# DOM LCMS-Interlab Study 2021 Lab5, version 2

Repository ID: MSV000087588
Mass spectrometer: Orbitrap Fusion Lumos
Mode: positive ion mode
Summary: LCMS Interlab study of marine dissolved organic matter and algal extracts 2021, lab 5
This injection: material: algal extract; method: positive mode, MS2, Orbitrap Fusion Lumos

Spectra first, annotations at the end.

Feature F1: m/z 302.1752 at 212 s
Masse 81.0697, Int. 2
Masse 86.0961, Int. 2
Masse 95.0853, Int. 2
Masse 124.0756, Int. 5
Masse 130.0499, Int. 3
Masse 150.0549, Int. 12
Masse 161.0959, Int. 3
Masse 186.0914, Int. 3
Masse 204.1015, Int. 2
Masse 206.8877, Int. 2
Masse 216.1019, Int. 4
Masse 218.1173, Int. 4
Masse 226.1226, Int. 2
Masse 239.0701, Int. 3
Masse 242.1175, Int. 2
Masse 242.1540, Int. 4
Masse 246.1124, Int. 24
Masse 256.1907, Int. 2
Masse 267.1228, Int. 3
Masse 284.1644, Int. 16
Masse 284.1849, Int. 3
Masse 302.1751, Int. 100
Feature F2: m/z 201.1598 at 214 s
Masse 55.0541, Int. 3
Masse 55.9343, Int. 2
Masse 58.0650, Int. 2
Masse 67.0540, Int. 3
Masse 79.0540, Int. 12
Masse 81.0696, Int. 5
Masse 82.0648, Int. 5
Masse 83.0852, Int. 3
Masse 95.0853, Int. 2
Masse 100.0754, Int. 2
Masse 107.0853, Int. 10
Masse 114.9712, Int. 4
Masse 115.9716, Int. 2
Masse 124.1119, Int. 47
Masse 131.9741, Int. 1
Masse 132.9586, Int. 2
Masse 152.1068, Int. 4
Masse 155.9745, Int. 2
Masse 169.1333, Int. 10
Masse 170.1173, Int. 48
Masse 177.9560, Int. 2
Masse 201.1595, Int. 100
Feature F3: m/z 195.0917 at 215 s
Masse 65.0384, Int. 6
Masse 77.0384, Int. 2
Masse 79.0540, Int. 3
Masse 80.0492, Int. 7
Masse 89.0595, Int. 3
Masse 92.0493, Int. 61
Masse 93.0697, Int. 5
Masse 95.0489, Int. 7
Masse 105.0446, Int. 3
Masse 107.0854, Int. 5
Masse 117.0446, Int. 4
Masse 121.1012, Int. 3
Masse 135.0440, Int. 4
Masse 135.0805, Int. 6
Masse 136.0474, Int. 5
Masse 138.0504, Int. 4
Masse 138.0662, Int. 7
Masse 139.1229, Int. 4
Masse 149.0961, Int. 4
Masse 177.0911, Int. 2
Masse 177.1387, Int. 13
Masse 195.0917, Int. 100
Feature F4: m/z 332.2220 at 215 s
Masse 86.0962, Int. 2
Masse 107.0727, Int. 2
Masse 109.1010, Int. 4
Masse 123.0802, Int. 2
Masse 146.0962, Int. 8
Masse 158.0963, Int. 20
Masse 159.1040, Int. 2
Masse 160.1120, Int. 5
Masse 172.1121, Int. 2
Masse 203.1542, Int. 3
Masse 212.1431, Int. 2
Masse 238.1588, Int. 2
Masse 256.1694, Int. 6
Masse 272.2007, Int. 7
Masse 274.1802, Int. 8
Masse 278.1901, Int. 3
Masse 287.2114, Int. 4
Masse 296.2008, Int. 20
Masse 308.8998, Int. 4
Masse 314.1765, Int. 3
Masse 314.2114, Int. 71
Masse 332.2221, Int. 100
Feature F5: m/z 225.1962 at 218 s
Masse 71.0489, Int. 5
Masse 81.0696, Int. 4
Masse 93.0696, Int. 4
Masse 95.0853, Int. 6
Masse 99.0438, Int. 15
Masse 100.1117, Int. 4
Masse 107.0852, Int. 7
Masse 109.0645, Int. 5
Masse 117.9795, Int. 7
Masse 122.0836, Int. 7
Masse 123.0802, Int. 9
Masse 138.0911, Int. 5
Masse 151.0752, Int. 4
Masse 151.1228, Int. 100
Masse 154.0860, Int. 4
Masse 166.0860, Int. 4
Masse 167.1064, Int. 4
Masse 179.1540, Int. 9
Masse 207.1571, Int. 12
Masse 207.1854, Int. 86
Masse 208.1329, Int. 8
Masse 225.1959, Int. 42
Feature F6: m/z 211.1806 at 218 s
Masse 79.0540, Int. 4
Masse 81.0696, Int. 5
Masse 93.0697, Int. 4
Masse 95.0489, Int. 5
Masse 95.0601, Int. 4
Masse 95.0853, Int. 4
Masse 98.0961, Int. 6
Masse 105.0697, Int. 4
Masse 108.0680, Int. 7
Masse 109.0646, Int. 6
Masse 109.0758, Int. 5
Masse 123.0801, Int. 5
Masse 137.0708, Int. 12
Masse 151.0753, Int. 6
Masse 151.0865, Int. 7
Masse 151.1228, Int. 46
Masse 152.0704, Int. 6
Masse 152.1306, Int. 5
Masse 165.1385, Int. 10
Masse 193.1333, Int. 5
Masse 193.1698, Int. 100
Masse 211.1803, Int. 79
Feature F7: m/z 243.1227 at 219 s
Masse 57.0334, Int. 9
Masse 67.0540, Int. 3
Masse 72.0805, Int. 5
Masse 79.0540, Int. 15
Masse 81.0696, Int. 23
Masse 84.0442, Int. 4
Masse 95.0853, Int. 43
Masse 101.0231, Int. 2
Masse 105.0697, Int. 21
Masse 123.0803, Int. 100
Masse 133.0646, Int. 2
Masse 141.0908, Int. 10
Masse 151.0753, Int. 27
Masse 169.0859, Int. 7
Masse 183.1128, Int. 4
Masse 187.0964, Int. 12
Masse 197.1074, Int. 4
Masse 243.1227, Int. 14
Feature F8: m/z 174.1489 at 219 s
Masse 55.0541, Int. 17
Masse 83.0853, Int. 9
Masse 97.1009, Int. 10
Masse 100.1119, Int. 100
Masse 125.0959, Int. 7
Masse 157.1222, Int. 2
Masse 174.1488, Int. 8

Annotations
F1 (302.1752): The ion is C18H24NO3+.
Peaks: 302.1751: C18H24NO3+ (precursor) | 284.1644: C18H22NO2+ loss of H2O | 246.1124: C14H16NO3+ loss of C4H8 | 242.1540: C16H20NO+ loss of C2H4O2 | 242.1175: C15H16NO2+ loss of C3H8O | 226.1226: C15H16NO+ loss of C3H8O2 | 218.1173: C13H16NO2+ loss of C5H8O | 216.1019: C13H14NO2+ loss of C5H10O | 204.1015: C12H14NO2+ loss of C6H10O | 186.0914: C12H12NO+ loss of C6H12O2 | 161.0959: C11H13O+ loss of C7H11NO2 | 150.0549: C8H8NO2+ loss of C10H16O | 130.0499: C5H8NO3+ loss of C13H16 | 124.0756: C7H10NO+ loss of C11H14O2 | 95.0853: C7H11+ | 86.0961: C5H12N+ | 81.0697: C6H9+
F2 (201.1598): The ion is C10H21N2O2+.
Peaks: 201.1595: C10H21N2O2+ (precursor) | 170.1173: C9H16NO2+ loss of CH5N | 169.1333: C9H17N2O+ loss of CH4O | 152.1068: C9H14NO+ loss of CH7NO | 124.1119: C8H14N+ loss of C2H7NO2 | 107.0853: C8H11+ loss of C2H10N2O2 | 83.0852: C6H11+ loss of C4H10N2O2 | 82.0648: C5H8N+ loss of C5H13NO2 | 81.0696: C6H9+ loss of C4H12N2O2 | 79.0540: C6H7+ loss of C4H14N2O2 | 67.0540: C5H7+ loss of C5H14N2O2 | 58.0650: C3H8N+ loss of C7H13NO2 | 55.0541: C4H7+ loss of C6H14N2O2
F3 (195.0917): The ion is C13H11N2+.
Peaks: 195.0917: C13H11N2+ (precursor) | 117.0446: C7H5N2+ loss of C6H6 | 105.0446: C6H5N2+ loss of C7H6 | 92.0493: C6H6N+ loss of C7H5N | 80.0492: C5H6N+ loss of C8H5N | 79.0540: C6H7+ loss of C7H4N2 | 65.0384: C5H5+ loss of C8H6N2
F4 (332.2220): The ion is C20H30NO3+.
Peaks: 332.2221: C20H30NO3+ (precursor) | 314.2114: C20H28NO2+ loss of H2O | 296.2008: C20H26NO+ loss of 2 H2O | 278.1901: C20H24N+ loss of 3 H2O | 274.1802: C17H24NO2+ loss of C3H6O | 272.2007: C18H26NO+ loss of C2H4O2 | 256.1694: C17H22NO+ loss of C3H8O2 | 160.1120: C11H14N+ loss of C9H16O3 | 158.0963: C11H12N+ loss of C9H18O3 | 146.0962: C10H12N+ loss of C10H18O3 | 109.1010: C8H13+
F5 (225.1962): Ion C13H25N2O+, likely [M+H]+ of C13H24N2O; structure open.
Peaks: 225.1959: C13H25N2O+ (precursor) | 207.1854: C13H23N2+ loss of H2O | 179.1540: C11H19N2+ loss of C2H6O | 151.1228: C9H15N2+ loss of C4H10O | 138.0911: C8H12NO+ loss of C5H13N | 123.0802: C8H11O+ loss of C5H14N2 | 109.0645: C7H9O+ loss of C6H16N2 | 107.0852: C8H11+ loss of C5H14N2O | 100.1117: C6H14N+ loss of C7H11NO | 95.0853: C7H11+ loss of C6H14N2O | 93.0696: C7H9+ loss of C6H16N2O | 71.0489: C4H7O+ loss of C9H18N2
F6 (211.1806): Ion C12H23N2O+, likely [M+H]+ of C12H22N2O; structure open.
Peaks: 211.1803: C12H23N2O+ (precursor) | 193.1698: C12H21N2+ loss of H2O | 165.1385: C10H17N2+ loss of C2H6O | 151.1228: C9H15N2+ loss of C3H8O | 123.0801: C8H11O+ loss of C4H12N2 | 109.0758: C6H9N2+ loss of C6H14O | 109.0646: C7H9O+ loss of C5H14N2 | 98.0961: C6H12N+ loss of C6H11NO | 95.0489: C6H7O+ loss of C6H16N2 | 81.0696: C6H9+ loss of C6H14N2O
F7 (243.1227): The ion is C12H19O5+.
Peaks: 243.1227: C12H19O5+ (precursor) | 187.0964: C9H15O4+ loss of C3H4O | 169.0859: C9H13O3+ loss of C3H6O2 | 151.0753: C9H11O2+ loss of C3H8O3 | 141.0908: C8H13O2+ loss of C4H6O3 | 123.0803: C8H11O+ loss of C4H8O4 | 105.0697: C8H9+ loss of C4H10O5 | 95.0853: C7H11+ loss of C5H8O5 | 81.0696: C6H9+ loss of C6H10O5 | 79.0540: C6H7+ loss of C6H12O5 | 57.0334: C3H5O+ loss of C9H14O4
F8 (174.1489): Ion C9H20NO2+, likely [M+H]+ of C9H19NO2; structure open.
Peaks: 174.1488: C9H20NO2+ (precursor) | 125.0959: C8H13O+ loss of CH7NO | 100.1119: C6H14N+ loss of C3H6O2 | 97.1009: C7H13+ loss of C2H7NO2 | 83.0853: C6H11+ loss of C3H9NO2 | 55.0541: C4H7+ loss of C5H13NO2
